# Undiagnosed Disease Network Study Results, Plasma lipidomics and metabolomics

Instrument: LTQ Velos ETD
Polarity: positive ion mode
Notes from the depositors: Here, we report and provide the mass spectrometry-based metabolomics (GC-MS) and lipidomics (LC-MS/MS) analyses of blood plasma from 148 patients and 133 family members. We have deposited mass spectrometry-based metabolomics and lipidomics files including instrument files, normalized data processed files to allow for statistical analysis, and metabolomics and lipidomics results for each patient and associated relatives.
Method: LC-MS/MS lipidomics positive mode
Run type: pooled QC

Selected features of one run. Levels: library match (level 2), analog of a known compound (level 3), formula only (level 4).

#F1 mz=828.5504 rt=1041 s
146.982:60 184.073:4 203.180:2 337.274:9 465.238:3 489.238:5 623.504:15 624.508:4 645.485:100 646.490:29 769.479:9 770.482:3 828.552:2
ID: Main product ions: 769.479 C43H71NaO8P+, 623.504 C41H67O4+, 337.274 C21H37O3+, 146.982 C2H5NaO4P+. C46H80NNaO8P+; most likely C46H80NO8P as [M+Na]+. No structure assigned. Confidence 0.97.

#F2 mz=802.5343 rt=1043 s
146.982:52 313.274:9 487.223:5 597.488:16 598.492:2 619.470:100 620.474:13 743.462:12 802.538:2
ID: Assigned ions: 743.462 C41H69NaO8P+, 597.488 C39H65O4+, 146.982 C2H5NaO4P+. C44H78NNaO8P+; most likely C44H78NO8P as [M+Na]+. No structure assigned. Class: Glycerophospholipids. Confidence 0.99.

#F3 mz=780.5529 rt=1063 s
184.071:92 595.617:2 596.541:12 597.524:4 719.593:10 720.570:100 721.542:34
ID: C44H79NO8P+; most likely C44H78NO8P as [M+H]+. No structure assigned. Class: Glycerophospholipids. Confidence 0.94.

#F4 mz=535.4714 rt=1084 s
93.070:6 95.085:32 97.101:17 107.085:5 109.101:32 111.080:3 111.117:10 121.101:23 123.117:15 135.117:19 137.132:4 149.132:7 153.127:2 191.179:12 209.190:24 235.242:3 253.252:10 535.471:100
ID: Peaks explained: 209.190 C14H25O+, 121.101 C9H13+, 109.101 C8H13+, 95.085 C7H11+. The ion is C34H63O4+. Class: Glycerolipids. Confidence 0.95.

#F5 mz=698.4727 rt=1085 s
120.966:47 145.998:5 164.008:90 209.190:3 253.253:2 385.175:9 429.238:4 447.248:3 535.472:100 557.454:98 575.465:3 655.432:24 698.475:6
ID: Peaks explained: 655.432 C34H65NaO8P+, 557.454 C34H62NaO4+, 535.472 C34H63O4+, 164.008 C2H8NNaO4P+. C36H70NNaO8P+; most likely C36H70NO8P as [M+Na]+. No structure assigned. Class: Glycerophospholipids. Confidence 0.99.

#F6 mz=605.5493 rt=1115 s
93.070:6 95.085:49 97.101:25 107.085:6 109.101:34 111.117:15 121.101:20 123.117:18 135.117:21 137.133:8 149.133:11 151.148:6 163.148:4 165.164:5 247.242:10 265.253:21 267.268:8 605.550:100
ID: Fragments: 135.117 C10H15+, 109.101 C8H13+, 97.101 C7H13+, 95.085 C7H11+. C39H73O4+; most likely C39H74O5 as [M+H-H2O]+. No structure assigned. Confidence 0.95.

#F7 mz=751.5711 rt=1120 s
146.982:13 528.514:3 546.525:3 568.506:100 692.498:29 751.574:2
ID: Peaks explained: 692.498 C38H72NNaO6P+, 146.982 C2H5NaO4P+. Lipid SM 36:2;O2 (C41H81N2O6P, [M+Na]+); chains and positions are not fixed. Confidence 0.99.

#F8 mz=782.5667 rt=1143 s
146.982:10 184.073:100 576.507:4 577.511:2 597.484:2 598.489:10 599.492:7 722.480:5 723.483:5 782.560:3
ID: The ion is C42H82NNaO8P+. Class: Glycerophospholipids. Confidence 0.97.

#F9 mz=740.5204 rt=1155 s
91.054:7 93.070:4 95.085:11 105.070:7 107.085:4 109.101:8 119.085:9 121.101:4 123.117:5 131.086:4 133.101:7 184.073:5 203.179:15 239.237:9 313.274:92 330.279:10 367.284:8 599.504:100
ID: Peaks explained: 599.504 C39H67O4+, 330.279 C22H36NO+, 313.274 C19H37O3+, 203.179 C15H23+, 119.085 C9H11+, 95.085 C7H11+. phosphatidylethanolamine; PE 36:4; C41H74NO8P; [M+H]+. Only the total of carbons and double bonds is known.

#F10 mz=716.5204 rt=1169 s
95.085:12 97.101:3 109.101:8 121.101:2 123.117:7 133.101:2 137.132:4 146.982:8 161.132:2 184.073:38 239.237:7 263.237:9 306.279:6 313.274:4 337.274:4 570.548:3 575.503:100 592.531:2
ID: Fragment formulas: 575.503 C37H67O4+, 263.237 C18H31O+, 184.073 C5H15NO4P+, 95.085 C7H11+. The ion is C39H75NO8P+. Class: Glycerophospholipids. Confidence 1.00.

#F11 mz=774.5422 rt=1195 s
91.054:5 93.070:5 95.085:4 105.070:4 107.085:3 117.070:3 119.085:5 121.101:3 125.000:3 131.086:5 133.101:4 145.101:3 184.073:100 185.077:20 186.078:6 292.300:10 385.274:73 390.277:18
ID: Peaks explained: 385.274 C25H37O3+, 184.073 C5H15NO4P+. The ion is C45H77NO7P+. Class: Glycerophospholipids. Confidence 0.99.

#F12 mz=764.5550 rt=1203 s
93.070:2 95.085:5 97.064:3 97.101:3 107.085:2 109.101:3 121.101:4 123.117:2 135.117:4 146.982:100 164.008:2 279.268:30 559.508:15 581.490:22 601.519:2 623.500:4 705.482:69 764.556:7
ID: Assigned ions: 705.482 C39H71NaO7P+, 279.268 C19H35O+, 146.982 C2H5NaO4P+, 121.101 C9H13+, 95.085 C7H11+. C42H80NNaO7P+; most likely C42H80NO7P as [M+Na]+. No structure assigned. Class: Glycerophospholipids. Confidence 0.98.

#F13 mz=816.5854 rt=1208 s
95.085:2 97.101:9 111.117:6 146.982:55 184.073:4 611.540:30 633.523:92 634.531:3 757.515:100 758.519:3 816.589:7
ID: Main product ions: 757.515 C43H75NaO7P+, 611.540 C41H71O3+, 146.982 C2H5NaO4P+, 97.101 C7H13+. C46H84NNaO7P+; most likely C46H84NO7P as [M+Na]+. No structure assigned. Class: Glycerophospholipids. Confidence 0.95.

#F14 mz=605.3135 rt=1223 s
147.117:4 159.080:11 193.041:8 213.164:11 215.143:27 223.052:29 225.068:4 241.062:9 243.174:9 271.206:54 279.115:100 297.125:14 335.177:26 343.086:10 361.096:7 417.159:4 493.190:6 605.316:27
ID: Assigned ions: 335.177 C19H28O3P+, 279.115 C15H20O3P+, 271.206 C19H27O+, 223.052 C11H12O3P+, 215.143 C15H19O+, 159.080 C11H11O+. Bis (2,4-di-tert-butylphenyl) pentaerythritol diphosphite, C33H50O6P2, [M+H]+, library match (level 2). SMILES CC(C)(C)c1ccc(OP2OCC3(CO2)COP(Oc2ccc(C(C)(C)C)cc2C(C)(C)C)OC3)c(C(C)(C)C)c1

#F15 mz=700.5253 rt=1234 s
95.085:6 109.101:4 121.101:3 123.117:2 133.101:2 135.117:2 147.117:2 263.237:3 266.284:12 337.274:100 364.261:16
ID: Fragments: 364.261 C18H39NO4P+, 337.274 C21H37O3+, 266.284 C18H36N+, 95.085 C7H11+. [M+H]+ of PE O-34:3, C39H74NO7P; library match, given at the level the spectrum supports. Class: ether phosphatidylethanolamine.

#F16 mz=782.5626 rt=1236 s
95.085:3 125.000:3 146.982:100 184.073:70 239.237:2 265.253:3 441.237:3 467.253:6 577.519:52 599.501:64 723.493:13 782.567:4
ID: Fragment formulas: 723.493 C39H73NaO8P+, 577.519 C37H69O4+, 467.253 C23H41NaO6P+, 146.982 C2H5NaO4P+. Lipid PC 34:1 (C42H82NO8P, [M+Na]+); chains and positions are not fixed. Confidence 0.97.

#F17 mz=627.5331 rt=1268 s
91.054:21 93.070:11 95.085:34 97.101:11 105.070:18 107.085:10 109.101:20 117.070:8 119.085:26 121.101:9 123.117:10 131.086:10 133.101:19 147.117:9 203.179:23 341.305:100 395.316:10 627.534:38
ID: Peaks explained: 341.305 C21H41O3+, 119.085 C9H11+, 95.085 C7H11+. C41H71O4+; most likely C41H72O5 as [M+H-H2O]+. No structure assigned. Class: Glycerolipids. Confidence 0.95.

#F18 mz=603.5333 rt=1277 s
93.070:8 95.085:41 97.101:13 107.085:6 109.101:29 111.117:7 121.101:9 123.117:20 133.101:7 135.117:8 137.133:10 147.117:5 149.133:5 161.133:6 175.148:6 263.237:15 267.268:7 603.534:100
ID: Main product ions: 123.117 C9H15+, 109.101 C8H13+, 95.085 C7H11+. C39H71O4+; most likely C39H72O5 as [M+H-H2O]+. No structure assigned. Class: Glycerolipids. Confidence 0.92.

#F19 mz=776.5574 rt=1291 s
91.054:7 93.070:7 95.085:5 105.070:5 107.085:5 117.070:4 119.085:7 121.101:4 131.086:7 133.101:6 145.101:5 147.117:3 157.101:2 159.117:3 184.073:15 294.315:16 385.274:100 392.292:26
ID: The ion is C45H79NO7P+. Confidence 1.00.

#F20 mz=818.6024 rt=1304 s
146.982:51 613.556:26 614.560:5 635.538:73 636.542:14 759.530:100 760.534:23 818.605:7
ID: Peaks explained: 759.530 C43H77NaO7P+, 613.556 C41H73O3+, 146.982 C2H5NaO4P+. C46H86NNaO7P+; most likely C46H86NO7P as [M+Na]+. No structure assigned. Class: Glycerophospholipids. Confidence 0.98.
